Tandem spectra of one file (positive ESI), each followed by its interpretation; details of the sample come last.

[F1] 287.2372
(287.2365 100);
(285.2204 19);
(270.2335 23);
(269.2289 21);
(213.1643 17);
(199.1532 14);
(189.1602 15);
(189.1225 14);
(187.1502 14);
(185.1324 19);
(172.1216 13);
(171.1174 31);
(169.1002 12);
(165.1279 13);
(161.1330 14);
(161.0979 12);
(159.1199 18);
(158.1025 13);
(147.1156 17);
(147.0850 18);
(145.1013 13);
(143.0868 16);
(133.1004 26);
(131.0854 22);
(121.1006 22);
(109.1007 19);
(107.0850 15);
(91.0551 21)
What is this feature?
Composition C20H31O+; not identified further. RT = 657 s.
Peak assignments: 91.0551 = C7H7+ | 107.0850 = C8H11+ | 109.1007 = C8H13+ | 121.1006 = C9H13+ | 131.0854 = C10H11+ | 133.1004 = C10H13+ | 143.0868 = C11H11+ | 145.1013 = C11H13+ | 147.1156 = C11H15+ | 161.0979 = C11H13O+ | 161.1330 = C12H17+ | 165.1279 = C11H17O+ | 171.1174 = C13H15+ | 185.1324 = C14H17+ | 187.1502 = C14H19+ | 213.1643 = C16H21+ (loss of C4H10O) | 269.2289 = C20H29+ (loss of H2O) | 287.2365 = C20H31O+ precursor

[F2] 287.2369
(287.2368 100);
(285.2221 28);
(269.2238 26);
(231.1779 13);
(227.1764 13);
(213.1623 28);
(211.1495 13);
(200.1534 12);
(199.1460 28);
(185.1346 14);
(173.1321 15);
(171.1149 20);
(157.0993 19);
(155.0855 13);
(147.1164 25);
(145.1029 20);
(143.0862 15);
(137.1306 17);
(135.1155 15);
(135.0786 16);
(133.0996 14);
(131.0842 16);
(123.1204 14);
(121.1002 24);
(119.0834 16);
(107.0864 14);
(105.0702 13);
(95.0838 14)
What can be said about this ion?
Composition C20H31O+; not identified further. RT = 178 s.
Peak assignments: 95.0838 = C7H11+ | 105.0702 = C8H9+ | 107.0864 = C8H11+ | 121.1002 = C9H13+ | 131.0842 = C10H11+ | 133.0996 = C10H13+ | 135.0786 = C9H11O+ | 135.1155 = C10H15+ | 137.1306 = C10H17+ | 143.0862 = C11H11+ | 145.1029 = C11H13+ | 147.1164 = C11H15+ | 155.0855 = C12H11+ | 171.1149 = C13H15+ | 173.1321 = C13H17+ | 185.1346 = C14H17+ | 199.1460 = C15H19+ (loss of C5H12O) | 213.1623 = C16H21+ (loss of C4H10O) | 269.2238 = C20H29+ (loss of H2O) | 287.2368 = C20H31O+ precursor

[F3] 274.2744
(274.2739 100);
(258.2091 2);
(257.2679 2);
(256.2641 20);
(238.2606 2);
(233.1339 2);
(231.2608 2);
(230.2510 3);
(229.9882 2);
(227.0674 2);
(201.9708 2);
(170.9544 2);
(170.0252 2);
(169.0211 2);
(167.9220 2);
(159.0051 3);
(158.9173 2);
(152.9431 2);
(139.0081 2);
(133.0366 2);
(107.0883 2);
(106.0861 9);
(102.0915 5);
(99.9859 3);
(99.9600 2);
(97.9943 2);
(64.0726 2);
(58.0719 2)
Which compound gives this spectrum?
Composition C16H36NO2+; not identified further. RT = 1078 s.
Candidates, with the chance of each: Palmitic acid, CCCCCCCCCCCCCCCC(=O)O as [M+NH4]+, p=0.24 | Lauryldiethanolamine, CCCCCCCCCCCCN(CCO)CCO as [M+H]+, p=0.09 | other, p=0.67
Peak assignments: 102.0915 = C5H12NO+ | 106.0861 = C4H12NO2+ | 256.2641 = C16H34NO+ (loss of H2O) | 274.2739 = C16H36NO2+ precursor

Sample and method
Organism: Homo sapiens
Mass spectrometer: maXis
Study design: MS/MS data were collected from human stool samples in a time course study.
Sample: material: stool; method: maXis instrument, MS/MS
Data set: Human Stool Study from Human Stool
